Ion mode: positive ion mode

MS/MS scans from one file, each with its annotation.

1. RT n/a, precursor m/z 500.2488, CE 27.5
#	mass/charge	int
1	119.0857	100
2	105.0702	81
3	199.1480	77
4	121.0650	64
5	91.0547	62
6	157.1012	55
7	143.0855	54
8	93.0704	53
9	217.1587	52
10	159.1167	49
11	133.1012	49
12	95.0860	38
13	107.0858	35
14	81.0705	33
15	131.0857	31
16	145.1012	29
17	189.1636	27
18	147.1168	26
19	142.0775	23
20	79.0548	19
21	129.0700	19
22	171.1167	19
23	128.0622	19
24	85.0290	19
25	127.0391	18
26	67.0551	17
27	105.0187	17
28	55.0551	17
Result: Likely formula C24H34O10 ([M+NH4]+, ion C24H38NO10+). (p = 0.98).
Assigned peaks: 55.0551 = C4H7+; 67.0551 = C5H7+; 79.0548 = C6H7+; 81.0705 = C6H9+; 85.0290 = C4H5O2+; 91.0547 = C7H7+; 93.0704 = C7H9+; 95.0860 = C7H11+; 105.0187 = C3H5O4+; 105.0702 = C8H9+; 107.0858 = C8H11+; 119.0857 = C9H11+; 121.0650 = C8H9O+; 127.0391 = C6H7O3+; 128.0622 = C10H8+•; 129.0700 = C10H9+; 131.0857 = C10H11+; 133.1012 = C10H13+; 142.0775 = C11H10+•; 143.0855 = C11H11+; 145.1012 = C11H13+; 147.1168 = C11H15+; 157.1012 = C12H13+; 159.1167 = C12H15+; 171.1167 = C13H15+; 189.1636 = C14H21+; 199.1480 = C15H19+; 217.1587 = C15H21O+

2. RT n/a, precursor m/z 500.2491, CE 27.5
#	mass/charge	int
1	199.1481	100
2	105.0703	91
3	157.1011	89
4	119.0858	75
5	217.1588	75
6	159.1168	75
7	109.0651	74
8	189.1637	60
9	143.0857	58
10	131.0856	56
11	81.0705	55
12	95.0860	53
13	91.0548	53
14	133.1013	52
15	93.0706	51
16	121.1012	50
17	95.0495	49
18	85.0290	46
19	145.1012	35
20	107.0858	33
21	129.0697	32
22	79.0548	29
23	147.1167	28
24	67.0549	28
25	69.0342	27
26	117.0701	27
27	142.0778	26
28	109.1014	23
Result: Likely formula C24H34O10 ([M+NH4]+, ion C24H38NO10+). (p = 0.98).
Assigned peaks: 67.0549 = C5H7+; 69.0342 = C4H5O+; 79.0548 = C6H7+; 81.0705 = C6H9+; 85.0290 = C4H5O2+; 91.0548 = C7H7+; 93.0706 = C7H9+; 95.0495 = C6H7O+; 95.0860 = C7H11+; 105.0703 = C8H9+; 107.0858 = C8H11+; 109.0651 = C7H9O+; 109.1014 = C8H13+; 117.0701 = C9H9+; 119.0858 = C9H11+; 121.1012 = C9H13+; 129.0697 = C10H9+; 131.0856 = C10H11+; 133.1013 = C10H13+; 142.0778 = C11H10+•; 143.0857 = C11H11+; 145.1012 = C11H13+; 147.1167 = C11H15+; 157.1011 = C12H13+; 159.1168 = C12H15+; 189.1637 = C14H21+; 199.1481 = C15H19+; 217.1588 = C15H21O+

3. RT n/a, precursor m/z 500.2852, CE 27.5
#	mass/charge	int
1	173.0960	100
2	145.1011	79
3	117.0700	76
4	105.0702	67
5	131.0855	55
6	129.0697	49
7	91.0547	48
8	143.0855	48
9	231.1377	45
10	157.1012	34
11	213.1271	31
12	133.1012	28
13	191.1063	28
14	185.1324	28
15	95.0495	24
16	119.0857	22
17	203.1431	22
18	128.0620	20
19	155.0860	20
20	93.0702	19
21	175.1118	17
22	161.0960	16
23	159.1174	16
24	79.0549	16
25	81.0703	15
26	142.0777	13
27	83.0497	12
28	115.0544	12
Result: Likely formula C25H38O9 ([M+NH4]+, ion C25H42NO9+). (p = 0.96).
Assigned peaks: 79.0549 = C6H7+; 81.0703 = C6H9+; 83.0497 = C5H7O+; 91.0547 = C7H7+; 93.0702 = C7H9+; 95.0495 = C6H7O+; 105.0702 = C8H9+; 115.0544 = C9H7+; 117.0700 = C9H9+; 119.0857 = C9H11+; 128.0620 = C10H8+•; 129.0697 = C10H9+; 131.0855 = C10H11+; 133.1012 = C10H13+; 142.0777 = C11H10+•; 143.0855 = C11H11+; 145.1011 = C11H13+; 155.0860 = C12H11+; 157.1012 = C12H13+; 159.1174 = C12H15+; 161.0960 = C11H13O+; 173.0960 = C12H13O+; 175.1118 = C12H15O+; 185.1324 = C14H17+; 191.1063 = C12H15O2+; 203.1431 = C14H19O+; 213.1271 = C15H17O+; 231.1377 = C15H19O2+

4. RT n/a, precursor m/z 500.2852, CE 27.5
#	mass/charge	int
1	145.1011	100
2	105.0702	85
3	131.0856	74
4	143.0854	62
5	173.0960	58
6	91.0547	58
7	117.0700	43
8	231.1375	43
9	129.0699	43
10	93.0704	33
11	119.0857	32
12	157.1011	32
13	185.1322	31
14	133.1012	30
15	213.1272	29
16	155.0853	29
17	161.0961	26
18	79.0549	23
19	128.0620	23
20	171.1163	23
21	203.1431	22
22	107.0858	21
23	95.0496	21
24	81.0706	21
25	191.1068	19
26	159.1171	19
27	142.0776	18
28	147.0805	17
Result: Composition C25H42NO9+; not identified further. (p = 0.96).
Assigned peaks: 79.0549 = C6H7+; 81.0706 = C6H9+; 91.0547 = C7H7+; 93.0704 = C7H9+; 95.0496 = C6H7O+; 105.0702 = C8H9+; 107.0858 = C8H11+; 117.0700 = C9H9+; 119.0857 = C9H11+; 128.0620 = C10H8+•; 129.0699 = C10H9+; 131.0856 = C10H11+; 133.1012 = C10H13+; 142.0776 = C11H10+•; 143.0854 = C11H11+; 145.1011 = C11H13+; 147.0805 = C10H11O+; 155.0853 = C12H11+; 157.1011 = C12H13+; 159.1171 = C12H15+; 161.0961 = C11H13O+; 171.1163 = C13H15+; 173.0960 = C12H13O+; 185.1322 = C14H17+; 191.1068 = C12H15O2+; 203.1431 = C14H19O+; 213.1272 = C15H17O+; 231.1375 = C15H19O2+

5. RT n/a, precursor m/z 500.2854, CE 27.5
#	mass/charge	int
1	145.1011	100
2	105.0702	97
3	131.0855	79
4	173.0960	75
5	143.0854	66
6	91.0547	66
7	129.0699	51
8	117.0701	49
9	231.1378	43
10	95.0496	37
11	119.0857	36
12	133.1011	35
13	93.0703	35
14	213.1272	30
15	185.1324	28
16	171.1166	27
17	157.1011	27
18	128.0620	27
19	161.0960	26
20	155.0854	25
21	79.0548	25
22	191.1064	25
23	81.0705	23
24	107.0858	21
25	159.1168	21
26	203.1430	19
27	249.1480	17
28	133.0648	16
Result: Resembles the [M+NH4]+ spectrum of Chagreslactone (COC12CC3C(C(C)C1=CC(=O)O2)C(O)C(OC(C)=O)C1C(C)(COC(C)=O)CCCC31C, m/z 482.2748); the precursor differs by +H2O. Ion formula C25H42NO9+. Treat the relationship as a lead only.
Assigned peaks: 79.0548 = C6H7+; 81.0705 = C6H9+; 91.0547 = C7H7+; 93.0703 = C7H9+; 95.0496 = C6H7O+; 105.0702 = C8H9+; 107.0858 = C8H11+; 117.0701 = C9H9+; 119.0857 = C9H11+; 129.0699 = C10H9+; 131.0855 = C10H11+; 133.0648 = C9H9O+; 133.1011 = C10H13+; 143.0854 = C11H11+; 145.1011 = C11H13+; 155.0854 = C12H11+; 157.1011 = C12H13+; 159.1168 = C12H15+; 161.0960 = C11H13O+; 171.1166 = C13H15+; 173.0960 = C12H13O+; 191.1064 = C12H15O2+; 213.1272 = C15H17O+

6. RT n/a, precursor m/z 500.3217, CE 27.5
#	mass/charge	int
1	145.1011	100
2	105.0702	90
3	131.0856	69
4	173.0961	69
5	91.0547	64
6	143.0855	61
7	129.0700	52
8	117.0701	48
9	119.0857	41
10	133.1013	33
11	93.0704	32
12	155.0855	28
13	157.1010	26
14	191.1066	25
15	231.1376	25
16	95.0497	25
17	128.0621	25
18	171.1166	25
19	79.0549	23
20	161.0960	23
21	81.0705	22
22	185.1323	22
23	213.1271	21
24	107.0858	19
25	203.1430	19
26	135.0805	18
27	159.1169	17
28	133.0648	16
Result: Best ion formula, uncertain: C26H46NO8+. (p = 0.88).
Assigned peaks: 79.0549 = C6H7+; 81.0705 = C6H9+; 91.0547 = C7H7+; 93.0704 = C7H9+; 95.0497 = C6H7O+; 105.0702 = C8H9+; 107.0858 = C8H11+; 117.0701 = C9H9+; 119.0857 = C9H11+; 128.0621 = C10H8+•; 129.0700 = C10H9+; 131.0856 = C10H11+; 133.0648 = C9H9O+; 133.1013 = C10H13+; 135.0805 = C9H11O+; 143.0855 = C11H11+; 145.1011 = C11H13+; 155.0855 = C12H11+; 157.1010 = C12H13+; 159.1169 = C12H15+; 161.0960 = C11H13O+; 171.1166 = C13H15+; 173.0961 = C12H13O+; 185.1323 = C14H17+; 191.1066 = C12H15O2+; 203.1430 = C14H19O+; 213.1271 = C15H17O+; 231.1376 = C15H19O2+

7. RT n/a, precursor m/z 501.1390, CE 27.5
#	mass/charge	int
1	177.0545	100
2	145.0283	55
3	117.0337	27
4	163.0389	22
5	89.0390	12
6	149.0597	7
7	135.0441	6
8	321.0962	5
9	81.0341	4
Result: Likely formula C25H24O11 ([M+H]+, ion C25H25O11+). (p = 0.76).
Assigned peaks: 81.0341 = C5H5O+; 89.0390 = C7H5+; 117.0337 = C8H5O+; 135.0441 = C8H7O2+; 145.0283 = C9H5O2+; 149.0597 = C9H9O2+; 163.0389 = C9H7O3+; 177.0545 = C10H9O3+

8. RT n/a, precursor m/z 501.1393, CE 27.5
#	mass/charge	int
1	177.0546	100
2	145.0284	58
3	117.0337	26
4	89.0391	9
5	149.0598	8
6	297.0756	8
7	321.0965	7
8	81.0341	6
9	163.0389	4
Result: Composition C25H25O11+; not identified further. (p = 0.99).
Assigned peaks: 81.0341 = C5H5O+; 89.0391 = C7H5+; 117.0337 = C8H5O+; 145.0284 = C9H5O2+; 149.0598 = C9H9O2+; 163.0389 = C9H7O3+; 177.0546 = C10H9O3+; 297.0756 = C17H13O5+; 321.0965 = C16H17O7+

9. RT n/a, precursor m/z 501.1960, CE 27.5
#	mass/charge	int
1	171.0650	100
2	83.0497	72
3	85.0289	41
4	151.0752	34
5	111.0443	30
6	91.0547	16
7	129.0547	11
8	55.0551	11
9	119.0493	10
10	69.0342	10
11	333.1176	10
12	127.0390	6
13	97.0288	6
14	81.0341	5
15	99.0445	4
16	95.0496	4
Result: Composition C23H33O12+; not identified further. (p = 0.93).
Assigned peaks: 55.0551 = C4H7+; 69.0342 = C4H5O+; 81.0341 = C5H5O+; 83.0497 = C5H7O+; 85.0289 = C4H5O2+; 91.0547 = C7H7+; 97.0288 = C5H5O2+; 111.0443 = C6H7O2+; 119.0493 = C8H7O+; 127.0390 = C6H7O3+; 129.0547 = C6H9O3+; 151.0752 = C9H11O2+; 171.0650 = C8H11O4+; 333.1176 = C14H21O9+

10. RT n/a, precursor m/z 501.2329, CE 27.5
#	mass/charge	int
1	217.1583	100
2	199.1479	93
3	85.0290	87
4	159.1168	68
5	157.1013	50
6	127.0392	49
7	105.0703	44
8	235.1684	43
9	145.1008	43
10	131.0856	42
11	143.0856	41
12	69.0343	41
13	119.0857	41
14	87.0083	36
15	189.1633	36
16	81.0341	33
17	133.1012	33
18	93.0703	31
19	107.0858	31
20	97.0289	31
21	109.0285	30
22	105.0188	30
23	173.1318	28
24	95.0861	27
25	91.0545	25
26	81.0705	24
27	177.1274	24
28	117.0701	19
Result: Composition C24H37O11+; not identified further. (p = 0.98).
Assigned peaks: 69.0343 = C4H5O+; 81.0341 = C5H5O+; 81.0705 = C6H9+; 85.0290 = C4H5O2+; 87.0083 = C3H3O3+; 91.0545 = C7H7+; 93.0703 = C7H9+; 95.0861 = C7H11+; 97.0289 = C5H5O2+; 105.0188 = C3H5O4+; 105.0703 = C8H9+; 107.0858 = C8H11+; 109.0285 = C6H5O2+; 117.0701 = C9H9+; 119.0857 = C9H11+; 127.0392 = C6H7O3+; 131.0856 = C10H11+; 133.1012 = C10H13+; 143.0856 = C11H11+; 145.1008 = C11H13+; 157.1013 = C12H13+; 159.1168 = C12H15+; 173.1318 = C13H17+; 177.1274 = C12H17O+; 189.1633 = C14H21+; 199.1479 = C15H19+; 217.1583 = C15H21O+

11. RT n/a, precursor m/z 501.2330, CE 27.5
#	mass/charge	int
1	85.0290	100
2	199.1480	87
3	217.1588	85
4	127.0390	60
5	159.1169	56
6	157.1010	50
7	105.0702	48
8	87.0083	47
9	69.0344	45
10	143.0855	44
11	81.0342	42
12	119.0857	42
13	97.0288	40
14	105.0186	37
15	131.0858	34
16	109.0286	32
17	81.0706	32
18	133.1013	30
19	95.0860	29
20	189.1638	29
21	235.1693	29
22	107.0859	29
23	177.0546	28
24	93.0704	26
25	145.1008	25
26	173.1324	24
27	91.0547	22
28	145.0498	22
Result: Composition C24H37O11+; not identified further. (p = 0.98).
Assigned peaks: 69.0344 = C4H5O+; 81.0342 = C5H5O+; 81.0706 = C6H9+; 85.0290 = C4H5O2+; 87.0083 = C3H3O3+; 91.0547 = C7H7+; 93.0704 = C7H9+; 95.0860 = C7H11+; 97.0288 = C5H5O2+; 105.0186 = C3H5O4+; 105.0702 = C8H9+; 107.0859 = C8H11+; 109.0286 = C6H5O2+; 119.0857 = C9H11+; 127.0390 = C6H7O3+; 131.0858 = C10H11+; 133.1013 = C10H13+; 143.0855 = C11H11+; 145.0498 = C6H9O4+; 145.1008 = C11H13+; 157.1010 = C12H13+; 159.1169 = C12H15+; 173.1324 = C13H17+; 177.0546 = C10H9O3+; 189.1638 = C14H21+; 199.1480 = C15H19+; 217.1588 = C15H21O+; 235.1693 = C15H23O2+

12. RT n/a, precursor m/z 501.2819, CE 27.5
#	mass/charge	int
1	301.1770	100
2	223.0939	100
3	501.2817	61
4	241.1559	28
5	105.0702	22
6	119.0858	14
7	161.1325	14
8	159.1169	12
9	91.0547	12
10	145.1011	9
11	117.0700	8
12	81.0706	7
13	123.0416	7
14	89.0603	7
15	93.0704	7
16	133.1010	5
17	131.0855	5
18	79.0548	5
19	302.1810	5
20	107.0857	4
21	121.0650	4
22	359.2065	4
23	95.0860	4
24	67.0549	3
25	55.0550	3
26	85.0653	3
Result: Likely formula C27H42O7 ([M+Na]+, ion C27H42NaO7+). Likely class: Prenol lipids. (p = 0.98).
Assigned peaks: 79.0548 = C6H7+; 81.0706 = C6H9+; 91.0547 = C7H7+; 93.0704 = C7H9+; 105.0702 = C8H9+; 107.0857 = C8H11+; 117.0700 = C9H9+; 119.0858 = C9H11+; 121.0650 = C8H9O+; 123.0416 = C5H8NaO2+; 131.0855 = C10H11+; 133.1010 = C10H13+; 145.1011 = C11H13+; 159.1169 = C12H15+; 161.1325 = C12H17+; 223.0939 = C10H16NaO4+; 241.1559 = C15H22NaO+; 301.1770 = C17H26NaO3+; 501.2817 = precursor

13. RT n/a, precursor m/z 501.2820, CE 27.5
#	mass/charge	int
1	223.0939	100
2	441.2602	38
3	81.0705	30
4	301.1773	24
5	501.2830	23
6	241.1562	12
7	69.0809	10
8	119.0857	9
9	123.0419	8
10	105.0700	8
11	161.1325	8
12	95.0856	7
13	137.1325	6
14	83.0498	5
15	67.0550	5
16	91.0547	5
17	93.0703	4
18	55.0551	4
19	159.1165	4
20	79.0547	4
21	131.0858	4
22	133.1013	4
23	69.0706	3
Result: Likely formula C27H42O7 ([M+Na]+, ion C27H42NaO7+). Likely class: Prenol lipids. (p = 0.98).
Assigned peaks: 55.0551 = C4H7+; 67.0550 = C5H7+; 81.0705 = C6H9+; 83.0498 = C5H7O+; 91.0547 = C7H7+; 93.0703 = C7H9+; 95.0856 = C7H11+; 105.0700 = C8H9+; 119.0857 = C9H11+; 123.0419 = C5H8NaO2+; 137.1325 = C10H17+; 159.1165 = C12H15+; 161.1325 = C12H17+; 223.0939 = C10H16NaO4+; 241.1562 = C15H22NaO+; 301.1773 = C17H26NaO3+; 501.2830 = precursor

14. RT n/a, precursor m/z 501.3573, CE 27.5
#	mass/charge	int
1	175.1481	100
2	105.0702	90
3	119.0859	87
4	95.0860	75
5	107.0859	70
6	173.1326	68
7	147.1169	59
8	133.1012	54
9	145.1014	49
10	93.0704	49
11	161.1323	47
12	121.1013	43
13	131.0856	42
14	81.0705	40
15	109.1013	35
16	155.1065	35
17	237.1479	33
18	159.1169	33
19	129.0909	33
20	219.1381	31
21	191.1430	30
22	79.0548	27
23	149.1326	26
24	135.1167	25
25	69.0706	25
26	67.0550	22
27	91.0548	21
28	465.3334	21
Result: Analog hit: Asiatic Acid | CC1CCC2(C(=O)O)CCC3(C)C(=CCC4C5(C)CC(O)C(O)C(C)(CO)C5CCC43C)C2C1C | [M+H-H2O]+ | delta +30.0106 | +CH2O. That gives C31H49O5+. The link is tentative.
Assigned peaks: 67.0550 = C5H7+; 69.0706 = C5H9+; 79.0548 = C6H7+; 81.0705 = C6H9+; 91.0548 = C7H7+; 93.0704 = C7H9+; 95.0860 = C7H11+; 105.0702 = C8H9+; 107.0859 = C8H11+; 109.1013 = C8H13+; 119.0859 = C9H11+; 121.1013 = C9H13+; 131.0856 = C10H11+; 133.1012 = C10H13+; 135.1167 = C10H15+; 145.1014 = C11H13+; 147.1169 = C11H15+; 149.1326 = C11H17+; 155.1065 = C9H15O2+; 159.1169 = C12H15+; 161.1323 = C12H17+; 173.1326 = C13H17+; 175.1481 = C13H19+; 191.1430 = C13H19O+

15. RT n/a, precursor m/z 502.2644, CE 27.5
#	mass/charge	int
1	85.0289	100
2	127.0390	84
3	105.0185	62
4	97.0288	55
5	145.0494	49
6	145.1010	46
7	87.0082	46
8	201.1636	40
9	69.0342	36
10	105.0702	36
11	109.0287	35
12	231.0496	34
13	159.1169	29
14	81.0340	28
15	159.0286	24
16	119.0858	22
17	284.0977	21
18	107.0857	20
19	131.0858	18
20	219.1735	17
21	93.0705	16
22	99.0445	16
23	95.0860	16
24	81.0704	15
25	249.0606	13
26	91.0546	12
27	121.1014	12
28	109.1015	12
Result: Composition C24H40NO10+; not identified further. Likely class: Prenol lipids. (p = 1.00).
Assigned peaks: 69.0342 = C4H5O+; 81.0340 = C5H5O+; 81.0704 = C6H9+; 85.0289 = C4H5O2+; 87.0082 = C3H3O3+; 91.0546 = C7H7+; 93.0705 = C7H9+; 95.0860 = C7H11+; 97.0288 = C5H5O2+; 99.0445 = C5H7O2+; 105.0185 = C3H5O4+; 105.0702 = C8H9+; 107.0857 = C8H11+; 109.0287 = C6H5O2+; 109.1015 = C8H13+; 119.0858 = C9H11+; 121.1014 = C9H13+; 127.0390 = C6H7O3+; 131.0858 = C10H11+; 145.0494 = C6H9O4+; 145.1010 = C11H13+; 159.0286 = C6H7O5+; 159.1169 = C12H15+; 201.1636 = C15H21+; 231.0496 = C9H11O7+; 249.0606 = C9H13O8+; 284.0977 = C9H18NO9+

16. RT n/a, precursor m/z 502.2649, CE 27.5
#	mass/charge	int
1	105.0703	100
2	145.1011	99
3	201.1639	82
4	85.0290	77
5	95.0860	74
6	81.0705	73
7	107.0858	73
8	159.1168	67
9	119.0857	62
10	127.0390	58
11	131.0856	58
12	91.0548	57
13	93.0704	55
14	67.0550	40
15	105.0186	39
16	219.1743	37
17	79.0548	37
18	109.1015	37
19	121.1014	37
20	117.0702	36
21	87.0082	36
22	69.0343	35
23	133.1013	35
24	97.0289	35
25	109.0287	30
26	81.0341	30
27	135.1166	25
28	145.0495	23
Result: Likely formula C24H36O10 ([M+NH4]+, ion C24H40NO10+). (p = 0.97).
Assigned peaks: 67.0550 = C5H7+; 69.0343 = C4H5O+; 79.0548 = C6H7+; 81.0341 = C5H5O+; 81.0705 = C6H9+; 85.0290 = C4H5O2+; 87.0082 = C3H3O3+; 91.0548 = C7H7+; 93.0704 = C7H9+; 95.0860 = C7H11+; 97.0289 = C5H5O2+; 105.0186 = C3H5O4+; 105.0703 = C8H9+; 107.0858 = C8H11+; 109.0287 = C6H5O2+; 109.1015 = C8H13+; 117.0702 = C9H9+; 119.0857 = C9H11+; 121.1014 = C9H13+; 127.0390 = C6H7O3+; 131.0856 = C10H11+; 133.1013 = C10H13+; 135.1166 = C10H15+; 145.0495 = C6H9O4+; 145.1011 = C11H13+; 159.1168 = C12H15+; 201.1639 = C15H21+; 219.1743 = C15H23O+

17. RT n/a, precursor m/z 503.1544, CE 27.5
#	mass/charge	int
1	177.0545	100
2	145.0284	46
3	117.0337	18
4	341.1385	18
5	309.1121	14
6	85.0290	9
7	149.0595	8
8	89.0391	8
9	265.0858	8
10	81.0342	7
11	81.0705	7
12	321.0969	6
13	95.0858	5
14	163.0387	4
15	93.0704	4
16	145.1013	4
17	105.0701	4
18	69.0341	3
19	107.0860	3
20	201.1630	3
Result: Composition C25H27O11+; not identified further. (p = 1.00).
Assigned peaks: 81.0342 = C5H5O+; 81.0705 = C6H9+; 85.0290 = C4H5O2+; 89.0391 = C7H5+; 95.0858 = C7H11+; 117.0337 = C8H5O+; 145.0284 = C9H5O2+; 149.0595 = C9H9O2+; 163.0387 = C9H7O3+; 177.0545 = C10H9O3+; 265.0858 = C17H13O3+; 309.1121 = C19H17O4+; 321.0969 = C16H17O7+; 341.1385 = C20H21O5+

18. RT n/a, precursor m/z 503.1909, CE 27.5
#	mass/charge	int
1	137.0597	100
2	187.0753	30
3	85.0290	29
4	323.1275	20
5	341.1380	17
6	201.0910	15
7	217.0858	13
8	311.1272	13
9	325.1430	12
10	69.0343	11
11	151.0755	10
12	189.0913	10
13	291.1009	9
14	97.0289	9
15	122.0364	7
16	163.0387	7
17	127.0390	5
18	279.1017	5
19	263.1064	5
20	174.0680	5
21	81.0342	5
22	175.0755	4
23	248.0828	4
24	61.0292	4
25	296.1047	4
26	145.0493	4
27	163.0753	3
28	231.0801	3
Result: Composition C26H31O10+; not identified further. (p = 0.99).
Assigned peaks: 69.0343 = C4H5O+; 81.0342 = C5H5O+; 85.0290 = C4H5O2+; 97.0289 = C5H5O2+; 127.0390 = C6H7O3+; 137.0597 = C8H9O2+; 151.0755 = C9H11O2+; 163.0387 = C9H7O3+; 175.0755 = C11H11O2+; 187.0753 = C12H11O2+; 189.0913 = C12H13O2+; 201.0910 = C13H13O2+; 217.0858 = C13H13O3+; 263.1064 = C18H15O2+; 279.1017 = C18H15O3+; 311.1272 = C19H19O4+; 323.1275 = C20H19O4+; 325.1430 = C20H21O4+; 341.1380 = C20H21O5+

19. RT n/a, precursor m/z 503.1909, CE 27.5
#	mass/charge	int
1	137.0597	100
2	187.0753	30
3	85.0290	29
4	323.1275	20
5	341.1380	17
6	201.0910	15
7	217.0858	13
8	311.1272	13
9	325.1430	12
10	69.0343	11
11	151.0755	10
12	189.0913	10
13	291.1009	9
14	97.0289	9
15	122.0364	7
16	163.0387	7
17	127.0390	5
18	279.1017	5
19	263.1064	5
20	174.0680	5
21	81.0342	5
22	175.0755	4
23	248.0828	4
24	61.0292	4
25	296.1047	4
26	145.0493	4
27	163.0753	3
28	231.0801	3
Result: Composition C26H31O10+; not identified further. (p = 0.99).
Assigned peaks: 69.0343 = C4H5O+; 81.0342 = C5H5O+; 85.0290 = C4H5O2+; 97.0289 = C5H5O2+; 127.0390 = C6H7O3+; 137.0597 = C8H9O2+; 151.0755 = C9H11O2+; 163.0387 = C9H7O3+; 175.0755 = C11H11O2+; 187.0753 = C12H11O2+; 189.0913 = C12H13O2+; 201.0910 = C13H13O2+; 217.0858 = C13H13O3+; 263.1064 = C18H15O2+; 279.1017 = C18H15O3+; 311.1272 = C19H19O4+; 323.1275 = C20H19O4+; 325.1430 = C20H21O4+; 341.1380 = C20H21O5+

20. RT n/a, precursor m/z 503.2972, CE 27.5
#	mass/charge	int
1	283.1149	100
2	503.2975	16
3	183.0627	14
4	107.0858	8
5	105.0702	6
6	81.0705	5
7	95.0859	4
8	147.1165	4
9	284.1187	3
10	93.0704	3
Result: Likely formula C27H44O7 ([M+Na]+, ion C27H44NaO7+). (p = 0.99).
Assigned peaks: 81.0705 = C6H9+; 105.0702 = C8H9+; 107.0858 = C8H11+; 183.0627 = C7H12NaO4+; 283.1149 = C12H20NaO6+; 503.2975 = precursor
